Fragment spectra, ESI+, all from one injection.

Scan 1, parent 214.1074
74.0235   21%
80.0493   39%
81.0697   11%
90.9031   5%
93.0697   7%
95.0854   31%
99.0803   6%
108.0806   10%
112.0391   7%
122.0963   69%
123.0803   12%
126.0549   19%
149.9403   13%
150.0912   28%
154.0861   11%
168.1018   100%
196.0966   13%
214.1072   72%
Neutral losses: CH2O2 (formic acid (or H2O + CO)) to 168.1018. [M+H]+ of kainic acid (C10H15NO4); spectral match. C(=C)(C)C1CNC(C(=O)O)C1CC(=O)O Regioisomers cannot be ruled out by MS2. Observed at 1.8 min.

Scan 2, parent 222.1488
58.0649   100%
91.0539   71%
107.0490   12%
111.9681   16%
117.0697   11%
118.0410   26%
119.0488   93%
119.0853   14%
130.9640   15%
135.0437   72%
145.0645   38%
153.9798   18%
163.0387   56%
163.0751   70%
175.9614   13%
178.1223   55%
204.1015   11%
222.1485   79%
Fragment formulas: 119.0488 C8H7O+, 58.0649 C3H8N+. The ion is C13H20NO2+. Observed at 2.1 min.

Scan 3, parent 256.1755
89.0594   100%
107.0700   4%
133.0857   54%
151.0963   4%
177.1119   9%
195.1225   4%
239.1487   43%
Peaks explained: 133.0857 C6H13O3+, 89.0594 C4H9O2+. Best structure, with high confidence: pentaethylene glycol, OCCOCCOCCOCCOCCO (C10H22O6, [M+NH4]+). Likely class: Organooxygen compounds. Observed at 2.3 min.
Structure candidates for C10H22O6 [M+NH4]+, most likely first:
pentaethylene glycol, OCCOCCOCCOCCOCCO 0.91
other 0.09

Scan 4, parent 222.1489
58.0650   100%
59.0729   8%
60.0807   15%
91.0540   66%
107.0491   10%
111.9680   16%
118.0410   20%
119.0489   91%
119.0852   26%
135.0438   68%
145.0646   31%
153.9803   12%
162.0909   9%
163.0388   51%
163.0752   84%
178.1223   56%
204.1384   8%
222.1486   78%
Fragment formulas: 163.0752 C10H11O2+, 119.0489 C8H7O+, 58.0650 C3H8N+. The ion is C13H20NO2+. Observed at 2.8 min.

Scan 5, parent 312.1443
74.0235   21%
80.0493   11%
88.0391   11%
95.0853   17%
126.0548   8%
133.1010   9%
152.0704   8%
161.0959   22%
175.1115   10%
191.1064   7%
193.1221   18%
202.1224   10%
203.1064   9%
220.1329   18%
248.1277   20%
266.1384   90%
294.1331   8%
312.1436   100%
The precursor loses CH2O2 (formic acid (or H2O + CO)) to 266.1384. Putatively 3-Pyrrolidineacetic acid, 2-carboxy-4-[(1Z,3E,5R)-5-carboxy-1-methyl-1,3-hexadien-1-yl]-, (2S,3S,4S)- (C15H21NO6, [M+H]+): CC(=CC=CC(C)C(=O)O)C1CNC(C(=O)O)C1CC(=O)O. Belongs to Organic acids and derivatives > Carboxylic acids and derivatives. Observed at 3.1 min.

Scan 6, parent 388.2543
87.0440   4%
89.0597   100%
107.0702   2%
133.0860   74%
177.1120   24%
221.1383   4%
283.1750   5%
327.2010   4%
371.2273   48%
Peaks explained: 371.2273 C16H35O9+, 177.1120 C8H17O4+, 133.0860 C6H13O3+, 89.0597 C4H9O2+. Best structure, with high confidence: Octaethylene glycol, OCCOCCOCCOCCOCCOCCOCCOCCO (C16H34O9, [M+NH4]+). Observed at 3.2 min.
Structure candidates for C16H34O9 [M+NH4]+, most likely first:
Octaethylene glycol, OCCOCCOCCOCCOCCOCCOCCOCCO 0.92
other 0.08

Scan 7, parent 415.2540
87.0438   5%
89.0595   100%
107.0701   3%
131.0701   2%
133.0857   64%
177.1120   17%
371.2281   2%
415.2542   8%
[M+H]+ of C18H38O10. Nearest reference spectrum Nonaethylene glycol, C(COCCOCCO)OCCOCCOCCOCCOCCOCCO; the fit is partial, so an isomer is as likely. Class: Organic oxygen compounds / Organooxygen compounds. Observed at 3.5 min.

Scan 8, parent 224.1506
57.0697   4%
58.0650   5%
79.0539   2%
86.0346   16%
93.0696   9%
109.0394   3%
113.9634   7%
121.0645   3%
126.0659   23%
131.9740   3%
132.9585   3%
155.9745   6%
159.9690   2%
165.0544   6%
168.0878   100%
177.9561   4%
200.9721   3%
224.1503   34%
Peaks explained: 168.0878 C6H10N5O+, 126.0659 C5H8N3O+, 93.0696 C7H9+, 58.0650 C3H8N+. C10H18N5O+; most likely C10H17N5O as [M+H]+. No structure assigned. Likely class: Triazines. Observed at 3.8 min.
Structure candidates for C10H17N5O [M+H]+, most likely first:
CC(C)(C)Nc1nc(NC2CC2)nc(=O)[nH]1 0.49
C=CCOc1nc(N)nc(NC(C)(C)C)n1 (in silico) 0.04
other 0.47

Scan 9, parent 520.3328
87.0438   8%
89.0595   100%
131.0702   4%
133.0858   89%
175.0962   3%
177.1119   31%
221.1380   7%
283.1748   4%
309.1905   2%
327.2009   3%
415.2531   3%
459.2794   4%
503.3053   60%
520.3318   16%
Fragments: 503.3053 C22H47O12+, 177.1119 C8H17O4+, 133.0858 C6H13O3+, 89.0595 C4H9O2+. [M+NH4]+ of C22H46O12. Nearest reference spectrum undecaethylene glycol, OCCOCCOCCOCCOCCOCCOCCOCCOCCOCCOCCO; the fit is partial, so an isomer is as likely. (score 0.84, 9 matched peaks). Observed at 3.8 min.

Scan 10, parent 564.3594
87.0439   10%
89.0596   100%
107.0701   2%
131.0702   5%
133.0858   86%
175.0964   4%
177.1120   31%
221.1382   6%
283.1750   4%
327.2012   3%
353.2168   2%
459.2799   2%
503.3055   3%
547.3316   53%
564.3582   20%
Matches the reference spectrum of dodecaethylene glycol. Formula C24H50O13, ion [M+NH4]+, structure C(O)COCCOCCOCCOCCOCCOCCOCCOCCOCCOCCOCCO. Regioisomers cannot be ruled out by MS2. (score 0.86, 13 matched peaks). Observed at 4.0 min.

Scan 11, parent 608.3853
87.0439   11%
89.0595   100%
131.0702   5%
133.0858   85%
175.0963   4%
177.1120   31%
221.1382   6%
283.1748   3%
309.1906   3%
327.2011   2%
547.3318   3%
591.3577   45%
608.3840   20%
Assigned ions: 133.0858 C6H13O3+, 89.0595 C4H9O2+. Level 3: C26H54O14 | [M+NH4]+ | HO-PEG13-OH or isomer | OCCOCCOCCOCCOCCOCCOCCOCCOCCOCCOCCOCCOCCO. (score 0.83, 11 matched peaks). Observed at 4.1 min.

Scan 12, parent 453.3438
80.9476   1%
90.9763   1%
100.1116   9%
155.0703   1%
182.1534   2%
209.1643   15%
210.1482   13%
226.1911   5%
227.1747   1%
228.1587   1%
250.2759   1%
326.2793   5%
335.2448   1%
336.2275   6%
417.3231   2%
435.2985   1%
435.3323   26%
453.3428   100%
Peaks explained: 435.3323 C24H43N4O3+, 210.1482 C12H20NO2+, 209.1643 C12H21N2O+, 100.1116 C6H14N+. The ion is C24H45N4O4+. Likely class: Lactams. Observed at 4.2 min.

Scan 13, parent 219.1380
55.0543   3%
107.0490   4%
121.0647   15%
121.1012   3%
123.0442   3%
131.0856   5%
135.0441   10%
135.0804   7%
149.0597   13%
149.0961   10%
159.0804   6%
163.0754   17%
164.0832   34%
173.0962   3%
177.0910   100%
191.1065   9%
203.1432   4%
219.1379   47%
Peaks explained: 177.0910 C11H13O2+, 163.0754 C10H11O2+, 149.0961 C10H13O+, 149.0597 C9H9O2+, 135.0441 C8H7O2+, 121.0647 C8H9O+. The ion is C14H19O2+. Observed at 4.9 min.
Structure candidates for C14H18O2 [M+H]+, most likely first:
2,2,7,7-tetramethyl-3,6-dihydrofuro[3,2-g][1]benzofuran, CC1(C)Cc2ccc3c(c2O1)OC(C)(C)C3 0.12
3,8-dimethyl-2,3,4,7,8,9-hexahydropyrano[2,3-g]chromene, CC1COc2cc3c(cc2C1)OCC(C)C3 0.05
2,2-dimethyl-7-(2-methylprop-2-enoxy)-3H-1-benzofuran, C=C(C)COc1cccc2c1OC(C)(C)C2 0.04
other 0.79

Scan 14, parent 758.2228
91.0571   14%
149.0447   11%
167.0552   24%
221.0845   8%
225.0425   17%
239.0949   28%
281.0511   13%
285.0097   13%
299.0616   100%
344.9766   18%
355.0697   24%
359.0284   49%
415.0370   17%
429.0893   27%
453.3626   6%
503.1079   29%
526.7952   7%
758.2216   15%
Unassigned. Observed at 5.7 min.

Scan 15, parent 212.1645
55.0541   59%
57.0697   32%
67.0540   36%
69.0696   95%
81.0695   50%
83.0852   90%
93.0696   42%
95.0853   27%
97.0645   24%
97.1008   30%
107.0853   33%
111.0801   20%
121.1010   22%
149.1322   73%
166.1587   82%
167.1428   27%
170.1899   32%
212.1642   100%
Main product ions: 166.1587 C11H20N+, 149.1322 C11H17+, 83.0852 C6H11+, 81.0695 C6H9+, 69.0696 C5H9+, 55.0541 C4H7+. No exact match. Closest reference: Dodecanedioic acid, O=C(O)CCCCCCCCCCC(=O)O ([M+H-H2O]+ 213.1485), shifted by -0.9840 (+HN -O). That gives C12H22NO2+. The scaffold is a hypothesis. Observed at 6.2 min.

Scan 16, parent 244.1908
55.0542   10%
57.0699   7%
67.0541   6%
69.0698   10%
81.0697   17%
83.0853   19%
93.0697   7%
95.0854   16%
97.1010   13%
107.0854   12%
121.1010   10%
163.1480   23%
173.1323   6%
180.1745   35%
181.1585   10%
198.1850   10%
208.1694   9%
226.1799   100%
Main product ions: 226.1799 C13H24NO2+, 180.1745 C12H22N+, 163.1480 C12H19+, 95.0854 C7H11+, 83.0853 C6H11+, 81.0697 C6H9+. C13H26NO3+; most likely C13H25NO3 as [M+H]+. No structure assigned. Observed at 6.9 min.
Structure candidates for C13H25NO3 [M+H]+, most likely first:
13-amino-13-oxotridecanoic acid, NC(=O)CCCCCCCCCCCC(=O)O (in silico) 0.21
other 0.79

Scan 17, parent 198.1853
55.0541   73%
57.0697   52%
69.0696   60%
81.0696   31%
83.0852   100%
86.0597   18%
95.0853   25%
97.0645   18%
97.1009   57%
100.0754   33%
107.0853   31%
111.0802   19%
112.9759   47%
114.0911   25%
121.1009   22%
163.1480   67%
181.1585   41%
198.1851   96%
The ion is C12H24NO+. Observed at 6.9 min.

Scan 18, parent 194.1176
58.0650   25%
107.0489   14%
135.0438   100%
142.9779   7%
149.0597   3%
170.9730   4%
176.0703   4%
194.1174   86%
Peaks explained: 135.0438 C8H7O2+, 58.0650 C3H8N+. C11H16NO2+; most likely C11H16NO2 as [M]+. No structure assigned. Observed at 8.1 min.
Structure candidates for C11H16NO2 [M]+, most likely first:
(4-carboxyphenyl)methyl-trimethylazanium, C[N+](C)(C)Cc1ccc(C(=O)O)cc1 0.57
(3-carboxyphenyl)methyl-trimethylazanium, C[N+](C)(C)Cc1cccc(C(=O)O)c1 0.06
other 0.37

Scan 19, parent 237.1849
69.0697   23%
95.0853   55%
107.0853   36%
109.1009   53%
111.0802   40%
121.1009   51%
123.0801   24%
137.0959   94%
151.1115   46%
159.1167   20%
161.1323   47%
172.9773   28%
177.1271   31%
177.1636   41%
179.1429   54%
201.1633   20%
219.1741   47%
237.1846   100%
Fragments: 137.0959 C9H13O+, 95.0853 C7H11+. The ion is C15H25O2+. Observed at 8.9 min.

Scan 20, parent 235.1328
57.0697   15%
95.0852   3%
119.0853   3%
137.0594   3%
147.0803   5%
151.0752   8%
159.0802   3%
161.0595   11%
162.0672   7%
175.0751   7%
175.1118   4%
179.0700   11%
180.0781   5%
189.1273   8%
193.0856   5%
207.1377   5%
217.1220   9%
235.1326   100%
Peaks explained: 179.0700 C10H11O3+, 57.0697 C4H9+. The ion is C14H19O3+. Observed at 9.2 min.

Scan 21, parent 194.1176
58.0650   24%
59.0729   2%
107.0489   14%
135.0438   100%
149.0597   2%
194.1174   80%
Fragment formulas: 135.0438 C8H7O2+, 107.0489 C7H7O+, 58.0650 C3H8N+. C11H16NO2+; most likely C11H16NO2 as [M]+. No structure assigned. Observed at 9.3 min.
Structure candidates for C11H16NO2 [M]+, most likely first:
(4-carboxyphenyl)methyl-trimethylazanium, C[N+](C)(C)Cc1ccc(C(=O)O)cc1 0.57
(3-carboxyphenyl)methyl-trimethylazanium, C[N+](C)(C)Cc1cccc(C(=O)O)c1 0.06
other 0.37

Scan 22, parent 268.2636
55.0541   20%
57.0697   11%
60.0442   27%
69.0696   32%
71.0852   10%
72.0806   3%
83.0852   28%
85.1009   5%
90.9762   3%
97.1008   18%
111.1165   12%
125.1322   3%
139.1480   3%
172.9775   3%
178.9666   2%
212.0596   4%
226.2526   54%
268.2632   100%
Peaks explained: 226.2526 C15H32N+, 69.0696 C5H9+. Best ion formula, uncertain: C17H34NO+. Observed at 9.6 min.

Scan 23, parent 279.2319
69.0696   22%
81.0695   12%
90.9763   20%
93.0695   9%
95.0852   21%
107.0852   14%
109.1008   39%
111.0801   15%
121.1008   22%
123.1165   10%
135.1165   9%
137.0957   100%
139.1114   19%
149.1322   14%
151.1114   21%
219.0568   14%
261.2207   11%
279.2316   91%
Peaks explained: 151.1114 C10H15O+, 137.0957 C9H13O+, 121.1008 C9H13+, 109.1008 C8H13+, 95.0852 C7H11+, 69.0696 C5H9+. The ion is C18H31O2+. Observed at 9.9 min.

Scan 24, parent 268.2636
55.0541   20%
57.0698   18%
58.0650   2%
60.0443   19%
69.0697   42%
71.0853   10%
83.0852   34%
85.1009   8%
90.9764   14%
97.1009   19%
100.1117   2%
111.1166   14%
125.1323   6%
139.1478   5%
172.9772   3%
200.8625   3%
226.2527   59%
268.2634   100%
Assigned ions: 226.2527 C15H32N+, 97.1009 C7H13+, 83.0852 C6H11+, 69.0697 C5H9+, 60.0443 C2H6NO+, 55.0541 C4H7+. Best ion formula, uncertain: C17H34NO+. Observed at 10.1 min.

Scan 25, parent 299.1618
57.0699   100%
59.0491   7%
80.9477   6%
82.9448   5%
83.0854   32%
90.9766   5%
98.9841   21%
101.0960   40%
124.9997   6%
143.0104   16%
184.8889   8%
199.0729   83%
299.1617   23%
Assigned ions: 199.0729 C6H16O5P+, 143.0104 C2H8O5P+, 101.0960 C6H13O+, 98.9841 H4O4P+, 83.0854 C6H11+, 57.0699 C4H9+. C12H27O6P, seen as [M+H]+. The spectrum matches Bis(2-butoxyethyl) hydrogen phosphate, CCCCOCCOP(=O)(O)OCCOCCCC (MSI level 2). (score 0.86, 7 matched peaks). Observed at 10.2 min.

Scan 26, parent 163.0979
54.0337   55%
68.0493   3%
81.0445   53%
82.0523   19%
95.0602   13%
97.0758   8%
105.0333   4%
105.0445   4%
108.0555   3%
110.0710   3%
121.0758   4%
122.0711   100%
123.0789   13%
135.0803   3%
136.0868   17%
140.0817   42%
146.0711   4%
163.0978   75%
Assigned ions: 122.0711 C6H8N3+, 81.0445 C4H5N2+, 54.0337 C3H4N+. The ion is C8H11N4+. Observed at 10.4 min.

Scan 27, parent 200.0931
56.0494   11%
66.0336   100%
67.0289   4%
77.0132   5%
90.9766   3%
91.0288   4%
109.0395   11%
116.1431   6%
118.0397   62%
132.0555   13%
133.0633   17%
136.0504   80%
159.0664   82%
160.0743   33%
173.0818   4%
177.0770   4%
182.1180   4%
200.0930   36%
Main product ions: 159.0664 C8H7N4+, 132.0555 C7H6N3+, 118.0397 C6H4N3+, 66.0336 C4H4N+. The ion is C10H10N5+. Observed at 10.7 min.

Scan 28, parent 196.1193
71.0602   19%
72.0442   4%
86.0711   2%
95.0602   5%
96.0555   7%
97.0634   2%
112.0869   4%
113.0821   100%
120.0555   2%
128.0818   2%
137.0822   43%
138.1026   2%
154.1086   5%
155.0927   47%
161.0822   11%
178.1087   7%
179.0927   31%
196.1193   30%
Main product ions: 155.0927 C6H11N4O+, 137.0822 C6H9N4+, 113.0821 C4H9N4+. The ion is C8H14N5O+. Observed at 10.7 min.

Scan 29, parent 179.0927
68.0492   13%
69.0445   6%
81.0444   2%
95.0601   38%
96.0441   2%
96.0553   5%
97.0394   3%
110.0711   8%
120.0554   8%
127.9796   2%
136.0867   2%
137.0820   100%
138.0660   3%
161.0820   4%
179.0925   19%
Assigned ions: 137.0820 C6H9N4+, 95.0601 C5H7N2+, 68.0492 C4H6N+. The ion is C8H11N4O+. Observed at 10.7 min.

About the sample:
Instrument: Orbitrap Fusion Lumos
Run details: method: positive mode, MS2, Orbitrap Fusion Lumos; run type: blank
Title: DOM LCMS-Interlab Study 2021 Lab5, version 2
